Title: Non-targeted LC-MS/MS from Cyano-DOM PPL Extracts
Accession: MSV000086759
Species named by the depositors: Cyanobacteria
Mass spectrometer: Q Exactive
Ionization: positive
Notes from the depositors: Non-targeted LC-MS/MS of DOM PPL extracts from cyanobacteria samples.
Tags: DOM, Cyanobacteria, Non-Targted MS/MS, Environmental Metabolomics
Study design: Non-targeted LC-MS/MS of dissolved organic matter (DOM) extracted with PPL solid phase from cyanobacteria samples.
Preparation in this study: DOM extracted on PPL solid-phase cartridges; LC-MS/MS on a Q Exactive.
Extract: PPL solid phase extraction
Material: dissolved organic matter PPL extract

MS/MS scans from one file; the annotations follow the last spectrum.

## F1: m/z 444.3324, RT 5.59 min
315.1808; 1000 (C16H27O6+)
89.0599; 739
130.1591; 679
121.0650; 574 (C8H9O+)
74.0965; 561
133.0860; 505
427.3055; 461 (C24H43O6+ (NH3 lost))
57.0702; 434 (C4H9+)
165.0911; 430 (C10H13O2+)
209.1175; 165 (C12H17O3+)
233.1902; 164 (C16H25O+)
277.2165; 158
123.0807; 126 (C8H11O+)
97.0651; 117 (C6H9O+)
147.0804; 107 (C10H11O+)
177.1123; 102
109.0650; 93 (C7H9O+)
113.0600; 91 (C6H9O2+)
## F2: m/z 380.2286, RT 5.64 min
74.0965; 1000
97.0652; 715 (C6H9O+)
99.0445; 581 (C5H7O2+)
113.0601; 533 (C6H9O2+)
101.0600; 458 (C5H9O2+)
123.0802; 365 (C8H11O+)
111.0810; 266 (C7H11O+)
95.0860; 236 (C7H11+)
57.0339; 227 (C3H5O+)
115.0755; 185 (C6H11O2+)
71.0492; 177 (C4H7O+)
55.0545; 161 (C4H7+)
109.0650; 157 (C7H9O+)
169.0859; 146 (C9H13O3+)
59.0493; 144 (C3H7O+)
83.0492; 139 (C5H7O+)
109.1016; 138 (C8H13+)
107.0858; 136 (C8H11+)
## F3: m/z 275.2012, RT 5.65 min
275.2009; 1000 (C18H27O2+ (precursor))
133.1011; 319 (C10H13+)
119.0857; 246 (C9H11+)
105.0702; 226 (C8H9+)
147.1171; 217 (C11H15+)
145.1012; 186 (C11H13+)
91.0545; 180 (C7H7+)
257.1899; 171 (C18H25O+ (H2O lost))
95.0859; 165 (C7H11+)
159.1172; 163 (C12H15+)
81.0701; 138 (C6H9+)
131.0856; 135 (C10H11+)
93.0702; 132 (C7H9+)
173.1326; 115 (C13H17+)
121.1016; 112 (C9H13+)
161.1326; 105 (C12H17+)
107.0858; 101 (C8H11+)
69.0699; 92 (C5H9+)
## F4: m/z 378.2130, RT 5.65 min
97.0651; 1000 (C6H9O+)
111.0807; 927 (C7H11O+)
99.0444; 920 (C5H7O2+)
74.0965; 711
57.0337; 614 (C3H5O+)
113.0600; 594 (C6H9O2+)
123.0803; 457 (C8H11O+)
71.0492; 411 (C4H7O+)
101.0601; 370 (C5H9O2+)
55.0546; 342 (C4H7+)
267.1591; 336 (C15H23O4+)
217.0632; 327
115.0756; 297 (C6H11O2+)
93.0702; 296 (C7H9+)
95.0858; 278 (C7H11+)
85.0649; 274 (C5H9O+)
69.0333; 268 (C4H5O+)
83.0493; 233 (C5H7O+)
## F5: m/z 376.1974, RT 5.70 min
113.0600; 1000 (C6H9O2+)
99.0444; 371 (C5H7O2+)
97.0651; 368 (C6H9O+)
111.0807; 207 (C7H11O+)
74.0966; 144
99.0808; 128 (C6H11O+)
123.0805; 123 (C8H11O+)
57.0337; 122 (C3H5O+)
85.0650; 121 (C5H9O+)
157.0862; 114 (C8H13O3+)
101.0601; 113 (C5H9O2+)
95.0858; 98 (C7H11+)
131.0704; 94 (C6H11O3+)
125.0963; 88 (C8H13O+)
69.0700; 86 (C5H9+)
115.0756; 86 (C6H11O2+)
121.1015; 84 (C9H13+)
55.0545; 82 (C4H7+)
## F6: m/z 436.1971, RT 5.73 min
74.0965; 1000
99.0444; 294 (C5H7O2+)
97.0651; 220 (C6H9O+)
119.0494; 198 (C8H7O+)
130.1590; 155
101.0601; 90 (C5H9O2+)
123.0805; 87 (C8H11O+)
115.0757; 70 (C6H11O2+)
95.0858; 62 (C7H11+)
113.0599; 61 (C6H9O2+)
157.0863; 59 (C8H13O3+)
55.0546; 52 (C4H7+)
59.0494; 49 (C3H7O+)
85.0649; 35
95.0494; 34
131.0703; 33
67.0542; 33
71.0491; 31
## F7: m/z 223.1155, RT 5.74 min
223.1152; 1000 (C13H19OS+ (precursor))
163.0575; 992 (C10H11S+ (C3H8O lost))
177.0731; 617 (C11H13S+ (C2H6O lost))
172.1245; 463 (C13H16+•)
205.1045; 272 (C13H17S+ (H2O lost))
151.0576; 191 (C9H11S+ (C4H8O lost))
176.0653; 113 (C11H12S+•)
157.1012; 61 (C12H13+ (CH6OS lost))
73.0648; 55 (C4H9O+)
162.0497; 43
171.1168; 31
148.0339; 26
190.0809; 22
## F8: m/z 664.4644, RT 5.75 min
89.0599; 1000 (C4H9O2+)
133.0859; 658 (C6H13O3+)
57.0701; 533 (C4H9+)
277.2164; 343 (C18H29O2+)
233.1900; 275 (C16H25O+)
177.1121; 236 (C8H17O4+)
87.0443; 216 (C4H7O2+)
121.0650; 195 (C8H9O+)
647.4370; 188 (C34H63O11+ (NH3 lost))
664.4638; 180 (C34H66NO11+ (precursor))
165.0910; 156 (C10H13O2+)
147.0806; 135 (C10H11O+)
131.0703; 82 (C6H11O3+)
321.2423; 69 (C20H33O3+)
130.1593; 66
74.0965; 45
535.3116; 42 (C26H47O11+)
149.0963; 41 (C10H13O+)
## F9: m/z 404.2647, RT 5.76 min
99.0444; 1000 (C5H7O2+)
97.0651; 556 (C6H9O+)
74.0965; 466
157.0860; 405 (C8H13O3+)
101.0601; 275 (C5H9O2+)
123.0806; 271 (C8H11O+)
113.0600; 224 (C6H9O2+)
111.0807; 214 (C7H11O+)
71.0492; 212 (C4H7O+)
115.0756; 181 (C6H11O2+)
95.0858; 151 (C7H11+)
109.0652; 104 (C7H9O+)
130.1590; 103
99.0808; 95 (C6H11O+)
141.0909; 90 (C8H13O2+)
121.1016; 87 (C9H13+)
93.0700; 84 (C7H9+)
55.0545; 81 (C4H7+)
## F10: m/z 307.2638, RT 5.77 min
307.2635; 1000 (C20H35O2+ (precursor))
81.0700; 979 (C6H9+)
83.0492; 952 (C5H7O+)
161.1324; 595 (C12H17+)
95.0858; 542 (C7H11+)
109.1015; 436 (C8H13+)
289.1801; 412
123.1169; 400 (C9H15+)
121.1014; 397 (C9H13+)
121.0287; 396
191.1793; 344 (C14H23+)
111.0808; 334 (C7H11O+)
135.1169; 334 (C10H15+)
107.0858; 326 (C8H11+)
93.0702; 301 (C7H9+)
55.0545; 288 (C4H7+)
69.0699; 265 (C5H9+)
109.0652; 262 (C7H9O+)
## F11: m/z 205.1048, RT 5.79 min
205.1050; 1000 (C13H17S+ (precursor))
177.0732; 801 (C11H13S+ (C2H4 lost))
163.0577; 640 (C10H11S+ (C3H6 lost))
172.1246; 338 (C13H16+•)
176.0654; 141 (C11H12S+•)
87.0445; 94
147.1170; 82 (C11H15+ (C2H2S lost))
109.1015; 66 (C8H13+ (C5H4S lost))
159.1161; 61 (C12H15+ (CH2S lost))
119.0860; 60 (C9H11+ (C4H6S lost))
145.1010; 56 (C11H13+ (C2H4S lost))
157.1016; 55 (C12H13+ (CH4S lost))
187.1482; 55
121.1015; 55 (C9H13+ (C4H4S lost))
107.0857; 53 (C8H11+ (C5H6S lost))
105.0703; 51 (C8H9+)
95.0858; 49 (C7H11+)
149.1328; 49
## F12: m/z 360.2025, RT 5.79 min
97.0651; 1000 (C6H9O+)
74.0965; 579
123.0806; 535 (C8H11O+)
99.0444; 496 (C5H7O2+)
95.0858; 414 (C7H11+)
101.0601; 411 (C5H9O2+)
125.0598; 357 (C7H9O2+)
137.0959; 337 (C9H13O+)
109.1015; 302 (C8H13+)
109.0651; 301 (C7H9O+)
115.0756; 293 (C6H11O2+)
99.0808; 264 (C6H11O+)
121.1013; 238 (C9H13+)
165.0910; 232 (C10H13O2+)
113.0599; 203 (C6H9O2+)
143.0702; 191 (C7H11O3+)
81.0700; 182 (C6H9+)
111.0444; 146 (C6H7O2+)
## F13: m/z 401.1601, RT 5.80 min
119.0493; 1000 (C8H7O+)
272.1577; 115 (C21H20+•)
271.1542; 78
89.0599; 67 (C4H9O2+)
121.0650; 57 (C8H9O+)
57.0701; 54 (C4H9+)
74.0964; 49
165.0913; 48 (C10H13O2+)
265.1063; 41 (C14H17O5+)
81.0337; 39
166.0944; 38
384.2827; 38
97.0652; 35
123.0806; 34
133.0861; 33
111.0445; 33
122.0684; 29
109.0653; 27
## F14: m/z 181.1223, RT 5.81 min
181.1221; 1000 (C11H17O2+ (precursor))
135.1167; 135 (C10H15+ (CH2O2 lost))
163.1117; 116 (C11H15O+ (H2O lost))
107.0858; 58 (C8H11+ (C3H6O2 lost))
121.1013; 41 (C9H13+ (C2H4O2 lost))
95.0858; 38 (C7H11+ (C4H6O2 lost))
145.1012; 27 (C11H13+ (2 H2O lost))
139.0752; 24 (C8H11O2+ (C3H6 lost))
116.9721; 22
93.0701; 18 (C7H9+ (C4H8O2 lost))
123.0805; 16 (C8H11O+ (C3H6O lost))
81.0700; 14 (C6H9+)
125.0598; 13 (C7H9O2+ (C4H8 lost))
139.9877; 12
153.1274; 9 (C10H17O+ (CO lost))
119.0855; 7 (C9H11+ (C2H6O2 lost))
137.1323; 6 (C10H17+ (CO2 lost))
109.1014; 6 (C8H13+ (C3H4O2 lost))
## F15: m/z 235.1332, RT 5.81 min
235.1331; 1000 (C14H19O3+ (precursor))
165.0546; 149 (C9H9O3+ (C5H10 lost))
121.1013; 130 (C9H13+)
193.1223; 96 (C12H17O2+ (C2H2O lost))
147.1168; 66 (C11H15+ (C3H4O3 lost))
217.1228; 64 (C14H17O2+ (H2O lost))
217.1586; 53
95.0858; 52 (C7H11+)
119.0857; 52 (C9H11+)
107.0858; 45 (C8H11+)
189.1275; 43 (C13H17O+ (CH2O2 lost))
69.0699; 38 (C5H9+)
175.1120; 37 (C12H15O+ (C2H4O2 lost))
133.1011; 35 (C10H13+)
171.1167; 31 (C13H15+ (CH2O2 + H2O lost))
99.0078; 29 (C4H3O3+)
81.0700; 29 (C6H9+)
159.1170; 29 (C12H15+ (C2H4O3 lost))
## F16: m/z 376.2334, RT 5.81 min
113.0599; 1000 (C6H9O2+)
97.0651; 396 (C6H9O+)
99.0443; 367 (C5H7O2+)
111.0807; 300 (C7H11O+)
131.0703; 216 (C6H11O3+)
101.0600; 146 (C5H9O2+)
121.1013; 131 (C9H13+)
125.0963; 128 (C8H13O+)
57.0337; 125 (C3H5O+)
123.0807; 124 (C8H11O+)
69.0699; 115 (C5H9+)
83.0856; 113 (C6H11+)
99.0808; 109 (C6H11O+)
95.0858; 105 (C7H11+)
107.0858; 103 (C8H11+)
55.0545; 91 (C4H7+)
71.0492; 90 (C4H7O+)
93.0701; 87 (C7H9+)
## F17: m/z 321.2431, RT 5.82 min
81.0700; 1000 (C6H9+)
93.0702; 771 (C7H9+)
95.0858; 707 (C7H11+)
121.1013; 689 (C9H13+)
123.1169; 608 (C9H15+)
109.1014; 545 (C8H13+)
111.0808; 537 (C7H11O+)
107.0858; 517 (C8H11+)
303.2305; 501 (C20H31O2+ (H2O lost))
119.0857; 447 (C9H11+)
165.0910; 426 (C10H13O2+)
133.1012; 408 (C10H13+)
181.1224; 404 (C11H17O2+)
137.0961; 363 (C9H13O+)
321.2427; 347 (C20H33O3+ (precursor))
69.0700; 332 (C5H9+)
123.0805; 327 (C8H11O+)
147.1169; 327 (C11H15+)
## F18: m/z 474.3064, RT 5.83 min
277.2165; 1000 (C18H29O2+)
74.0965; 521
135.1168; 515 (C10H15+)
121.1013; 498 (C9H13+)
93.0702; 418 (C7H9+)
130.1591; 370
107.0858; 340 (C8H11+)
149.1325; 275 (C11H17+)
81.0700; 270 (C6H9+)
95.0858; 245 (C7H11+)
79.0543; 245 (C6H7+)
133.1012; 213 (C10H13+)
97.0651; 188 (C6H9O+)
159.1168; 164 (C12H15+)
109.1015; 160 (C8H13+)
123.0806; 150 (C8H11O+)
67.0543; 138 (C5H7+)
173.1325; 132 (C13H17+)
## F19: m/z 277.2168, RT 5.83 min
171.1379; 1000 (C10H19O2+)
277.2165; 688 (C18H29O2+ (precursor))
93.0702; 360 (C7H9+)
121.1013; 358 (C9H13+)
135.1168; 334 (C10H15+)
107.0859; 281 (C8H11+)
95.0858; 200 (C7H11+)
81.0700; 195 (C6H9+)
79.0544; 174 (C6H7+)
109.1015; 168 (C8H13+)
149.1325; 162 (C11H17+)
133.1012; 139 (C10H13+)
259.2058; 113 (C18H27O+ (H2O lost))
85.0649; 113 (C5H9O+)
69.0699; 106 (C5H9+)
67.0543; 101 (C5H7+)
119.0857; 99 (C9H11+)
173.1326; 98 (C13H17+)
## F20: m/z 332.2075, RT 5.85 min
97.0651; 1000 (C6H9O+)
95.0858; 627 (C7H11+)
101.0601; 447 (C5H9O2+)
123.0806; 375 (C8H11O+)
99.0443; 238 (C5H7O2+)
109.1015; 214 (C8H13+)
137.0960; 183 (C9H13O+)
255.1591; 94 (C14H23O4+ (C2H7NO2 lost))
99.0808; 78 (C6H11O+)
59.0494; 76 (C3H7O+)
157.0863; 76 (C8H13O3+)
67.0543; 75 (C5H7+)
115.0757; 70 (C6H11O2+)
69.0700; 51 (C5H9+)
179.1069; 50 (C11H15O2+)
111.0808; 48 (C7H11O+)
141.0905; 47 (C8H13O2+)
119.0856; 43 (C9H11+)

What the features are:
F1 (444.3324): Composition C24H46NO6+; not identified further.
F2 (380.2286): Composition C17H34NO8+; not identified further.
F3 (275.2012): Composition C18H27O2+; not identified further. Class: Fatty Acyls. Estimated probability 1.00.
F4 (378.2130): Composition C17H32NO8+; not identified further. Estimated probability 0.91.
F5 (376.1974): Composition C17H30NO8+; not identified further. Estimated probability 0.94.
F6 (436.1971): Composition C22H30NO8+; not identified further. Estimated probability 0.93.
F7 (223.1155): Composition C13H19OS+; not identified further. Class: Thiophenols. Estimated probability 1.00.
F8 (664.4644): Composition C34H66NO11+; not identified further. Class: Benzene and substituted derivatives. Estimated probability 1.00.
F9 (404.2647): Composition C20H38NO7+; not identified further.
F10 (307.2638): Ion C20H35O2+, likely [M+H]+ of C20H34O2; structure open. Estimated probability 0.97.
F11 (205.1048): Composition C13H17S+; not identified further.
F12 (360.2025): Composition C17H30NO7+; not identified further. Estimated probability 0.92.
F13 (401.1601): Ion C22H25O7+, likely [M+H]+ of C22H24O7; structure open. Class: Benzene and substituted derivatives. Estimated probability 0.79.
F14 (181.1223): Neutral formula C11H16O2 ([M+H]+); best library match Dihydroactinidiolide, SMILES CC1(C)CCCC2(C)OC(=O)C=C12. Compound class: Benzofurans. Possibly an in-source product of F17.
F15 (235.1332): Composition C14H19O3+; not identified further.
F16 (376.2334): Ion C18H34NO7+, likely [M+NH4]+ of C18H30O7; structure open. Estimated probability 0.94.
F17 (321.2431): Composition C20H33O3+; not identified further. Estimated probability 1.00.
F18 (474.3064): Composition C24H44NO8+; not identified further. Estimated probability 0.96.
F19 (277.2168): Composition C18H29O2+; not identified further. May be an in-source fragment.
F20 (332.2075): Composition C16H30NO6+; not identified further.
